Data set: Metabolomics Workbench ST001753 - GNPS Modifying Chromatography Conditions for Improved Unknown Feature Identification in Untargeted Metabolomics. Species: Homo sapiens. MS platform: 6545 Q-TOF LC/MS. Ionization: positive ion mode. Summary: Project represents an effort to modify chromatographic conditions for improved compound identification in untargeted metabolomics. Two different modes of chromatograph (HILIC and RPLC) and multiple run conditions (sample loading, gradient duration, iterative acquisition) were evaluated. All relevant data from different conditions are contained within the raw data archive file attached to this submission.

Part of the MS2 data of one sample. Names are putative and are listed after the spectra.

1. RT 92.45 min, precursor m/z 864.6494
big peaks [over 50%]: 184.0720 [C5H15NO4P+], 864.6475 [C50H91NO8P+ (precursor)]. small peaks [up to 10%]: 60.0813, 185.0752.
2. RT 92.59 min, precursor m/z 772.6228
big peaks [over 50%]: 184.0722 [C5H15NO4P+]. mid-size peaks [10 to 50%]: 631.6185 [C39H84O3P+], 772.6185 [C44H87NO7P+ (precursor)]. small peaks [up to 10%]: 86.0971, 613.6089.
3. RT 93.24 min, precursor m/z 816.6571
big peaks [over 50%]: 184.0729 [C5H15NO4P+], 816.6525 [C46H91NO8P+ (precursor)]. mid-size peaks [10 to 50%]: 185.0758. small peaks [up to 10%]: 86.0966, 186.0771.
4. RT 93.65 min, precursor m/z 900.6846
big peaks [over 50%]: 184.0724 [C5H15NO4P+], 900.6824 [C54H95NO7P+ (precursor)]. small peaks [up to 10%]: 86.0969 [C5H12N+], 124.9980.
5. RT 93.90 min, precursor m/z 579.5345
big peaks [over 50%]: 579.5326 [C37H71O4+ (precursor)]. mid-size peaks [10 to 50%]: 57.0703 [C4H9+], 71.0858 [C5H11+]. small peaks [up to 10%]: 43.0554 [C3H7+], 69.0696 [C5H9+], 72.0880, 81.0704 [C6H9+], 83.0858 [C6H11+], 85.1008 [C6H13+], 95.0852 [C7H11+], 97.1013 [C7H13+], 109.1003 [C8H13+], 110.1022, 111.1166 [C8H15+], 123.1161 [C9H15+], 137.1312 [C10H17+], 139.1469 [C10H19+], 165.1638 [C12H21+], 221.2242 [C16H29+], 239.2342 [C16H31O+], 249.2581 [C18H33+], 267.2675 [C18H35O+].
6. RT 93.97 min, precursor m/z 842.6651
big peaks [over 50%]: 184.0726 [C5H15NO4P+], 842.6627 [C48H93NO8P+ (precursor)].
7. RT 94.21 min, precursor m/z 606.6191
big peaks [over 50%]: 266.2826 [C18H36N+], 588.6066 [C40H78NO+ (H2O lost)], 606.6157 [C40H80NO2+ (precursor)]. mid-size peaks [10 to 50%]: 284.2937 [C18H38NO+], 340.3554 [C22H46NO+]. small peaks [up to 10%]: 44.0502 [C2H6N+], 57.0696, 69.0695 [C5H9+], 71.0855 [C5H11+], 81.0695, 83.0856 [C6H11+], 85.1012 [C6H13+], 95.0854 [C7H11+], 96.0889, 97.1010 [C7H13+], 111.1163, 265.2533 [C18H33O+], 267.2815, 589.6080.
8. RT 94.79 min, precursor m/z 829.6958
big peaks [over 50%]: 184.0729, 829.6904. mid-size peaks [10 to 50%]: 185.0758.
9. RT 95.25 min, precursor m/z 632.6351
big peaks [over 50%]: 264.2677 [C18H34N+]. mid-size peaks [10 to 50%]: 282.2781 [C18H36NO+], 632.6331 [C42H82NO2+ (precursor)]. small peaks [up to 10%]: 252.2669 [C17H34N+], 265.2703, 614.6216 [C42H80NO+ (H2O lost)].
10. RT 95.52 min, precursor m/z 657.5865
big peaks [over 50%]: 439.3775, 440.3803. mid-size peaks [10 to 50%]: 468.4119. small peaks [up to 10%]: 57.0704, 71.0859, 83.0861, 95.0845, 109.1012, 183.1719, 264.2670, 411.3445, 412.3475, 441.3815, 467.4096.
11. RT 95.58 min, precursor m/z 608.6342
big peaks [over 50%]: 268.2987 [C18H38N+], 590.6214 [C40H80NO+ (H2O lost)], 608.6326 [C40H82NO2+ (precursor)]. mid-size peaks [10 to 50%]: 286.3090 [C18H40NO+], 340.3559 [C22H46NO+], 591.6245. small peaks [up to 10%]: 44.0501 [C2H6N+], 97.1012, 269.3022, 287.3133, 341.3564.
12. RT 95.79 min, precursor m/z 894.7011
big peaks [over 50%]: 184.0725 [C5H15NO4P+], 894.6938 [C52H97NO8P+ (precursor)]. small peaks [up to 10%]: 98.9839, 104.1059.
13. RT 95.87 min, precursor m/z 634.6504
big peaks [over 50%]: 268.2986 [C18H38N+], 616.6370 [C42H82NO+ (H2O lost)], 634.6479 [C42H84NO2+ (precursor)]. mid-size peaks [10 to 50%]: 286.3079 [C18H40NO+], 617.6407. small peaks [up to 10%]: 44.0505, 55.0565, 57.0716, 83.0851, 97.1011 [C7H13+], 226.9484, 269.3022, 287.3116, 331.3353 [C24H43+], 349.3429 [C24H45O+], 366.3696 [C24H48NO+].
14. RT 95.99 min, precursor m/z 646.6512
big peaks [over 50%]: 278.2829 [C19H36N+]. mid-size peaks [10 to 50%]: 296.2936 [C19H38NO+], 646.6478 [C43H84NO2+ (precursor)]. small peaks [up to 10%]: 60.0446, 264.2676 [C18H34N+], 266.2821 [C18H36N+], 279.2865, 616.6380, 628.6362 [C43H82NO+ (H2O lost)].
15. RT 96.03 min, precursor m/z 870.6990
big peaks [over 50%]: 184.0725 [C5H15NO4P+], 870.6927 [C50H97NO8P+ (precursor)]. small peaks [up to 10%]: 86.0969, 185.0752, 573.4838, 575.5017 [C37H67O4+].
16. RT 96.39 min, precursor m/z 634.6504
big peaks [over 50%]: 266.2826 [C18H36N+], 616.6371 [C42H82NO+ (H2O lost)], 634.6472 [C42H84NO2+ (precursor)]. mid-size peaks [10 to 50%]: 284.2931 [C18H38NO+], 368.3863 [C24H50NO+], 617.6396. small peaks [up to 10%]: 44.0498, 67.0546, 83.0860 [C6H11+], 97.1021, 109.1008, 267.2860, 285.2995, 369.3863.
17. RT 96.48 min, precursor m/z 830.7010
big peaks [over 50%]: 184.0722 [C5H15NO4P+], 830.6967 [C48H97NO7P+ (precursor)]. small peaks [up to 10%]: 86.0964 [C5H12N+], 185.0755.
18. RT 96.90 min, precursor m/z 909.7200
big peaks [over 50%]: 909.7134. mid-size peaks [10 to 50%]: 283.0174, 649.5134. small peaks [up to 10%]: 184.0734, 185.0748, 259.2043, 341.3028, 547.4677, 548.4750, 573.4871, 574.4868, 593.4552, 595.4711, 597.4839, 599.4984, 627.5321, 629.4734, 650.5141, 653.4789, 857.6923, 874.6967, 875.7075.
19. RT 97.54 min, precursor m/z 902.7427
big peaks [over 50%]: 293.2096 [C18H29O3+], 575.5026 [C37H67O4+], 605.4755 [C37H65O6+], 629.4763 [C39H65O6+], 631.4930 [C39H67O6+]. mid-size peaks [10 to 50%]: 576.5049, 603.4615 [C37H63O6+], 606.4819, 630.4797, 843.6247, 867.7075 [C55H95O7+ (H2O + NH3 lost)]. small peaks [up to 10%]: 74.0967, 171.1151, 263.2359, 276.1970, 294.2144, 313.2706 [C19H37O3+], 603.5291, 604.4611 [C36H62NO6+], 632.4998, 885.7096 [C55H97O8+ (NH3 lost)], 886.7201.
20. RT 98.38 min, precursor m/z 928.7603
big peaks [over 50%]: 601.5161 [C39H69O4+], 629.4752 [C39H65O6+], 631.4903 [C39H67O6+]. mid-size peaks [10 to 50%]: 100.1117, 293.2090 [C18H29O3+]. small peaks [up to 10%]: 88.1131, 367.2463, 577.5115, 602.5219, 630.4778, 632.4946, 893.7183 [C57H97O7+ (H2O + NH3 lost)], 894.7211, 911.7258 [C57H99O8+ (NH3 lost)].
21. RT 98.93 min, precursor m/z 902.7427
big peaks [over 50%]: 575.5023 [C37H67O4+], 605.4761 [C37H65O6+], 629.4753 [C39H65O6+], 867.7058 [C55H95O7+ (H2O + NH3 lost)], 902.7292. mid-size peaks [10 to 50%]: 74.0965, 275.1987 [C18H27O2+], 293.2091 [C18H29O3+], 313.2718 [C19H37O3+], 515.3704 [C32H51O5+], 576.5061, 587.4614 [C37H63O5+], 597.4827 [C39H65O4+], 603.4598 [C37H63O6+], 606.4748 [C36H64NO6+], 611.4626, 630.4771, 631.4878 [C39H67O6+], 771.6090 [C48H83O7+], 853.7258, 868.7089, 885.7163 [C55H97O8+ (NH3 lost)].
22. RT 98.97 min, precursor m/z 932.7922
big peaks [over 50%]: 533.4164 [C33H57O5+], 603.5320 [C39H71O4+], 615.4959 [C39H67O5+], 897.7479 [C57H101O7+ (H2O + NH3 lost)]. mid-size peaks [10 to 50%]: 277.2130 [C18H29O2+], 286.9887, 493.3865, 616.5001, 879.7375 [C57H99O6+ (2 H2O + NH3 lost)], 932.7816 [C57H106NO8+ (precursor)]. small peaks [up to 10%]: 46.0655, 60.0813, 139.1116 [C9H15O+], 269.1730 [C15H25O4+], 339.2863 [C21H39O3+], 477.3956, 534.4207, 604.5333, 617.5101 [C39H69O5+], 633.5034 [C39H69O6+], 797.6625, 898.7537.
23. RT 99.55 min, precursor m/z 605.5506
big peaks [over 50%]: 605.5490 [C39H73O4+ (precursor)]. mid-size peaks [10 to 50%]: 71.0861 [C5H11+]. small peaks [up to 10%]: 43.0540 [C3H7+], 55.0536 [C4H7+], 57.0706 [C4H9+], 67.0551 [C5H7+], 69.0691 [C5H9+], 81.0700 [C6H9+], 82.9452, 83.0855 [C6H11+], 85.0637 [C5H9O+], 85.1009 [C6H13+], 95.0857 [C7H11+], 97.1005 [C7H13+], 109.1017 [C8H13+], 111.1169 [C8H15+], 123.1177 [C9H15+], 137.1336 [C10H17+], 179.1776 [C13H23+], 247.2423 [C18H31+], 265.2493, 267.2705.
24. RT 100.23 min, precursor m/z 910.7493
big peaks [over 50%]: 599.5017 [C39H67O4+], 613.4802 [C39H65O5+]. mid-size peaks [10 to 50%]: 277.2149 [C18H29O2+], 614.4832, 893.7205. small peaks [up to 10%]: 135.1161, 179.1421, 278.2204, 283.0169, 600.5044, 611.4628, 615.4958, 650.5186, 894.7197.
25. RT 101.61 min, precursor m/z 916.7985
big peaks [over 50%]: 261.2197 [C18H29O+], 599.5020 [C39H67O4+], 881.7573 [C57H101O6+ (H2O + NH3 lost)]. mid-size peaks [10 to 50%]: 243.2104 [C18H27+], 603.5344 [C39H71O4+], 882.7619. small peaks [up to 10%]: 46.0654, 81.0693, 95.0856, 123.1172, 149.1327, 163.1469, 173.1314, 317.2466, 339.2894, 525.4606, 578.5193, 579.5228, 600.5077, 601.5156 [C39H69O4+], 604.5381, 863.7483 [C57H99O5+ (2 H2O + NH3 lost)].

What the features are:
1 (864.6494): [M+H]+ of PC 42:5, C50H90NO8P. (p = 0.96)
2 (772.6228): [M+H]+ of PC O-36:2, C44H86NO7P (rule-based lipid annotation).
3 (816.6571): Ion C46H91NO8P+, likely [M+H]+ of C46H90NO8P; structure open. Class: Glycerophospholipids. (p = 1.00)
4 (900.6846): Ion formula C54H95NO7P+; adduct and structure open. Class: Glycerophospholipids.
5 (579.5345): Ion formula C37H71O4+; adduct and structure open. Class: Glycerolipids.
6 (842.6651): Ion C48H93NO8P+, likely [M+H]+ of C48H92NO8P; structure open. Class: Glycerophospholipids. (p = 1.00)
7 (606.6191): Ion formula C40H80NO2+; adduct and structure open. Class: Sphingolipids.
Chance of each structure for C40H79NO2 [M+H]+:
- 0.30 N-[(E,2S,3R)-3-hydroxyoctadec-4-en-2-yl]docosanamide, CCCCCCCCCCCCCC=CC(O)C(C)NC(=O)CCCCCCCCCCCCCCCCCCCCC
- 0.03 CCCCCCCCCCCCCC=CC(O)CCNC(=O)CCCCCCCCCCCCCCCCCCCCC (in silico)
- 0.03 CCCCCCCCCCCCCC=CCC(CO)NC(=O)CCCCCCCCCCCCCCCCCCCCC (in silico)
- 0.64 something else
8 (829.6958): Unknown.
9 (632.6351): Head-group and chain ions give ceramide: Cer 18:1;O2/24:0, C42H83NO3, [M+H-H2O]+.
10 (657.5865): Unknown.
11 (608.6342): Ion C40H82NO2+, likely [M+H]+ of C40H81NO2; structure open. Class: Fatty Acyls. (p = 0.99).
Chance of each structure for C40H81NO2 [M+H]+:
- 0.30 N-[(2S,3R)-3-hydroxyoctadecan-2-yl]docosanamide, CCCCCCCCCCCCCCCCCCCCCC(=O)NC(C)C(O)CCCCCCCCCCCCCCC
- 0.05 CCCCCCCCCCCCCCCCCCCCCC(=O)NC(CO)CCCCCCCCCCCCCCCC (in silico)
- 0.65 something else
12 (894.7011): [M+H]+ of PC 44:4, C52H96NO8P. (p = 0.92)
13 (634.6504): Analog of Cer 42:1;O2; mass difference -15.9949, -O. That gives C42H83NO2 ([M+H]+). The scaffold is a hypothesis.
14 (646.6512): Ion C43H84NO2+, likely [M+H-H2O]+ of C43H85NO3; structure open. (p = 0.99)
15 (870.6990): Ion C50H97NO8P+, likely [M+H]+ of C50H96NO8P; structure open. Class: Glycerophospholipids. (p = 0.96)
16 (634.6504): Ion formula C42H84NO2+; adduct and structure open.
17 (830.7010): [M+H]+ of PC O-40:1, C48H96NO7P (rule-based lipid annotation).
18 (909.7200): No confident match or formula.
19 (902.7427): Ion formula C55H100NO8+; adduct and structure open.
20 (928.7603): Ion formula C57H102NO8+; adduct and structure open. (p = 0.99)
21 (902.7427): Ion formula C55H100NO8+; adduct and structure open. Class: Glycerolipids.
22 (932.7922): Best ion formula, uncertain: C57H106NO8+.
23 (605.5506): Best ion formula, uncertain: C39H73O4+. (p = 0.76)
24 (910.7493): Level 3: C57H96O7 | [M+NH4]+ | TG 54:7;O or isomer. Belongs to triacylglycerol.
25 (916.7985): Best ion formula, uncertain: C57H106NO7+.
